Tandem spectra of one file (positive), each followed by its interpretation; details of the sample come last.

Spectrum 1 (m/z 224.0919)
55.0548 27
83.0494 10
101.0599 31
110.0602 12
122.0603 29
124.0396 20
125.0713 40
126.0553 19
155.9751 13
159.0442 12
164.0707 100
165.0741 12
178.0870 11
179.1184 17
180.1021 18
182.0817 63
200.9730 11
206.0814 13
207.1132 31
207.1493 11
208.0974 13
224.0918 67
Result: Likely formula C11H13NO4 ([M+H]+, ion C11H14NO4+). Estimated probability 0.93. RT = 141 s

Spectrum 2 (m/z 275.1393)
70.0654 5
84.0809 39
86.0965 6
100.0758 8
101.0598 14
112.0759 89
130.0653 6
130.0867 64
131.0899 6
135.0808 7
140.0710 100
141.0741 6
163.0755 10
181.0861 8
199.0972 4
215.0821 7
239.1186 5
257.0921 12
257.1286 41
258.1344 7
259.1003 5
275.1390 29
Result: Likely formula C15H18N2O3 ([M+H]+, ion C15H19N2O3+). Estimated probability 0.93. RT = 145 s.
Candidates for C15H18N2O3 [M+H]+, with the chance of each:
- O=C(O)CCCCNCC(=O)c1c[nH]c2ccccc12 (in silico): 0.10
- something else: 0.90

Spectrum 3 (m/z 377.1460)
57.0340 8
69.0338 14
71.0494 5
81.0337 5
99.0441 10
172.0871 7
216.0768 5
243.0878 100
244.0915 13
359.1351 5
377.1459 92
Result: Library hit: Riboflavin; C17H20N4O6; [M+H]+; Cc1cc2nc3c(=O)[nH]c(=O)nc-3n(CC(O)C(O)C(O)CO)c2cc1C. Isomers are not excluded. (Pteridines and derivatives). RT = 146 s

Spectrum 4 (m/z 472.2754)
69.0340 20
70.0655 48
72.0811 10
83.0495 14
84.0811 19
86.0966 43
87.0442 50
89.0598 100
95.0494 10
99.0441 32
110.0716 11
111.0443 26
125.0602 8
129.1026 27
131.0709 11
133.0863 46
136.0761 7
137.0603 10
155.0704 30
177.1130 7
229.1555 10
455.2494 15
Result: Composition C20H42NO11+; not identified further. Estimated probability 0.97. RT = 149 s

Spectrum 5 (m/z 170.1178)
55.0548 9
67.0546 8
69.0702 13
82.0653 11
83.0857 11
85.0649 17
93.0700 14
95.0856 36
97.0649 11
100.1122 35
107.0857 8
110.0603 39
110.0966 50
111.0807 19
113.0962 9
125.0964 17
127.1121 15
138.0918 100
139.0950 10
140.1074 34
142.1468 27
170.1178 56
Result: Composition C9H16NO2+; not identified further. Estimated probability 1.00. RT = 150 s

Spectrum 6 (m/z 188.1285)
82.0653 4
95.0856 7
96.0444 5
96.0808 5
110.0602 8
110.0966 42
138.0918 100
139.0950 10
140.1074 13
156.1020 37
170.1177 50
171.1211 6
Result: Likely formula C9H17NO3 ([M+H]+, ion C9H18NO3+). Estimated probability 0.99. RT = 150 s

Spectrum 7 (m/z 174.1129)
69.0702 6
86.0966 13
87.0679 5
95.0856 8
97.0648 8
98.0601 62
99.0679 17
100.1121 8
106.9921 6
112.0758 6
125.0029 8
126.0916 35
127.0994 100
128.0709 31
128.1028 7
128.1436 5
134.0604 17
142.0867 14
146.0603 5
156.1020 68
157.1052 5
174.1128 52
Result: Best ion formula, uncertain: C8H16NO3+. Estimated probability 0.84. RT = 152 s

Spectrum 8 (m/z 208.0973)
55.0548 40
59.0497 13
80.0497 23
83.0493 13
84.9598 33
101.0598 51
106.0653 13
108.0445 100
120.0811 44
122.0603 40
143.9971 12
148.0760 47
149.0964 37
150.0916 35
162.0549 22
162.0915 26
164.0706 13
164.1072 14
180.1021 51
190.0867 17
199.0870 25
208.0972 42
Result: Composition C11H14NO3+; not identified further. Estimated probability 0.94. RT = 153 s

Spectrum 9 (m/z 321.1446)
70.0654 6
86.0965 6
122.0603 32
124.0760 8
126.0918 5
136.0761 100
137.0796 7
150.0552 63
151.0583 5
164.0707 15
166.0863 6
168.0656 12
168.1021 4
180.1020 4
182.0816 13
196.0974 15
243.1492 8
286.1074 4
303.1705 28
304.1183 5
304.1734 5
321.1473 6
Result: Best ion formula, uncertain: C16H21N2O5+. Estimated probability 0.67. RT = 154 s

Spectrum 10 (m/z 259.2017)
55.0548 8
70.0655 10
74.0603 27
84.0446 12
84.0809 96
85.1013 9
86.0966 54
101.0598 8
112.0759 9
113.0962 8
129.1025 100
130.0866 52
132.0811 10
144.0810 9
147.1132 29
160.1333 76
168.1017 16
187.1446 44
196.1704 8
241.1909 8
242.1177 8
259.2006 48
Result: Likely formula C13H26N2O3 ([M+H]+, ion C13H27N2O3+). Class: Carboxylic acids and derivatives. Estimated probability 0.93. RT = 154 s.
Candidates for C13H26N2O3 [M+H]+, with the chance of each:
- 6-amino-2-(heptanoylamino)hexanoic acid, CCCCCCC(=O)NC(CCCCN)C(=O)O (in silico): 0.13
- 2-amino-6-(heptanoylamino)hexanoic acid, CCCCCCC(=O)NCCCCC(N)C(=O)O (in silico): 0.04
- something else: 0.83

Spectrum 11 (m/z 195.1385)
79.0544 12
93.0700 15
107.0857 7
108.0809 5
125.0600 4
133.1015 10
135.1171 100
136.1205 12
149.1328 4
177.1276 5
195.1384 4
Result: Composition C12H19O2+; not identified further. Estimated probability 1.00. RT = 155 s

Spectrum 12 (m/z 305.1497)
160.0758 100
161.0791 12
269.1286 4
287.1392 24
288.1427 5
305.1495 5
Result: Likely formula C16H20N2O4 ([M+H]+, ion C16H21N2O4+). Class: Indoles and derivatives. Estimated probability 1.00. RT = 155 s.
Candidates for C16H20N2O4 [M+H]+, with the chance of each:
- O=C(O)CCCCC(=O)NCCc1c[nH]c2ccc(O)cc12 (in silico): 0.20
- something else: 0.80

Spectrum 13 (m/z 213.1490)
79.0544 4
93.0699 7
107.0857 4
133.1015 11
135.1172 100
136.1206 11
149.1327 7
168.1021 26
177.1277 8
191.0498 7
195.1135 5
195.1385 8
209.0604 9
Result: Likely formula C12H20O3 ([M+H]+, ion C12H21O3+). Estimated probability 0.95. RT = 155 s.
Candidates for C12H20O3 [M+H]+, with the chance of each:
- cucurbic acid, CCC=CCC1C(O)CCC1CC(=O)O: 0.49
- CCC=CCC1CCC(O)C1CC(=O)O: 0.04
- CCCCCC12OC(=O)CC1CCC2O: 0.03
- something else: 0.44

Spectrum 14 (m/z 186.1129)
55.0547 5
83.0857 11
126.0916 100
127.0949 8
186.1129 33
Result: Composition C9H16NO3+; not identified further. Estimated probability 0.99. RT = 156 s

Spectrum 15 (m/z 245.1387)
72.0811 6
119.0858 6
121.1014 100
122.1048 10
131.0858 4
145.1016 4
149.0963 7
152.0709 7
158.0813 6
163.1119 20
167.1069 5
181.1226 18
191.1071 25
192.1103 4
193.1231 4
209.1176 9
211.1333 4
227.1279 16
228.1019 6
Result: Likely formula C12H20O5 ([M+H]+, ion C12H21O5+). Estimated probability 0.98. RT = 156 s

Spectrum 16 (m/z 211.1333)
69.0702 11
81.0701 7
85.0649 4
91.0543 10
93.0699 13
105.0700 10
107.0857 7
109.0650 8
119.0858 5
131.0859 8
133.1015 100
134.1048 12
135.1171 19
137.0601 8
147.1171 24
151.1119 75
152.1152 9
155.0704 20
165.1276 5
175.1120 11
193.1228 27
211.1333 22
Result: Jasmonic acid, C12H18O3, [M+H]+, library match (level 2). SMILES CCC=CCC1C(=O)CCC1CC(=O)O Regioisomers cannot be ruled out by MS2. Class: Lipids and lipid-like molecules / Fatty Acyls. RT = 157 s

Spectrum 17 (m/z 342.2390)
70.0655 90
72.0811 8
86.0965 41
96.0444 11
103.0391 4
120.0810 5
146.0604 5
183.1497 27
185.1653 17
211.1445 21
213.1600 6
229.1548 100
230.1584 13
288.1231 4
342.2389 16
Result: Putatively diprotin A (C17H31N3O4, [M+H]+): N(C(=O)C1CCCN1C(=O)C(N)C(C)CC)C(C(=O)O)C(C)CC Isomers are not excluded. (Carboxylic acids and derivatives). RT = 157 s

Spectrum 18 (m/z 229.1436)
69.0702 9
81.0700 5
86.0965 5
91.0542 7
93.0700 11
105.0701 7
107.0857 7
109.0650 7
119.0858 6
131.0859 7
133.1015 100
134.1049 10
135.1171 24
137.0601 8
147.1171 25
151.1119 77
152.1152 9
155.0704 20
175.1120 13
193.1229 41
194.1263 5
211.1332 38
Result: Likely formula C12H20O4 ([M+H]+, ion C12H21O4+). Estimated probability 0.94. RT = 157 s.
Candidates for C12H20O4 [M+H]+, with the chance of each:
- 11-hydroxy-9,10-dihydrojasmonic acid, CC(O)CCCC1C(=O)CCC1CC(=O)O: 0.09
- 12-hydroxy-9,10-dihydrojasmonic acid, O=C(O)CC1CCC(=O)C1CCCCCO: 0.06
- CCC(O)CCC1C(=O)CCC1CC(=O)O (in silico): 0.03
- something else: 0.82

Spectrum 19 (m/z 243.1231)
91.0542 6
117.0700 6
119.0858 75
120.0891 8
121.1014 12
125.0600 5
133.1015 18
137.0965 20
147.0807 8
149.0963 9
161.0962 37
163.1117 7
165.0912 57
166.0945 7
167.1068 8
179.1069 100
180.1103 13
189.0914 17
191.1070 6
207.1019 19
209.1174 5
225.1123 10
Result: Composition C12H19O5+; not identified further. Estimated probability 1.00. RT = 159 s

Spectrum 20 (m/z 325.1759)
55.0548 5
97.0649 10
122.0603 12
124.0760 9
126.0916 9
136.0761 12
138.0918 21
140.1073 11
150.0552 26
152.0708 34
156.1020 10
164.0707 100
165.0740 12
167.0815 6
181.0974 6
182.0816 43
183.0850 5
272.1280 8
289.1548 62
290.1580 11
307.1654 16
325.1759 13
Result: Likely formula C16H24N2O5 ([M+H]+, ion C16H25N2O5+). Estimated probability 0.84. RT = 159 s

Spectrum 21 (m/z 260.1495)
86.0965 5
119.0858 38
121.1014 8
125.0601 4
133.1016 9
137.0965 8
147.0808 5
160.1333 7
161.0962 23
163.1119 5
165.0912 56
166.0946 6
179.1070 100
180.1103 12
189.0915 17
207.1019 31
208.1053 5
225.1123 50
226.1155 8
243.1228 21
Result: Composition C12H22NO5+; not identified further. Estimated probability 1.00. RT = 159 s

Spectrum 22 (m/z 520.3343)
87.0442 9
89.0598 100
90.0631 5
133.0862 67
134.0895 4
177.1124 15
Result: Neutral formula C22H46O12 ([M+NH4]+); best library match undecaethylene glycol, SMILES OCCOCCOCCOCCOCCOCCOCCOCCOCCOCCOCCO. (Organooxygen compounds). RT = 160 s

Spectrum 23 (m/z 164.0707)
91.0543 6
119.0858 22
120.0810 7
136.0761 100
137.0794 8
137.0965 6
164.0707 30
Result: Composition C9H10NO2+; not identified further. Estimated probability 0.95. RT = 161 s

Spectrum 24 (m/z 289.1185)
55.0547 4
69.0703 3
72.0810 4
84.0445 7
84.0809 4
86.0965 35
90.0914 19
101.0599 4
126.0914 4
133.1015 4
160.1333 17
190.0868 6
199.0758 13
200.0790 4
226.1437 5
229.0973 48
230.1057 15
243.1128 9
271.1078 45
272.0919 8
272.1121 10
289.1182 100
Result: Likely formula C15H16N2O4 ([M+H]+, ion C15H17N2O4+). Estimated probability 0.72. RT = 162 s

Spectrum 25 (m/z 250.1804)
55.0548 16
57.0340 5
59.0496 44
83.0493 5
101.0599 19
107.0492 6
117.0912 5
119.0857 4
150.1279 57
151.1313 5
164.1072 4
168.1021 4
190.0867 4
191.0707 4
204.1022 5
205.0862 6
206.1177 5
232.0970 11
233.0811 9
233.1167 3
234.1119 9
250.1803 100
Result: Composition C15H24NO2+; not identified further. Estimated probability 0.98. RT = 162 s
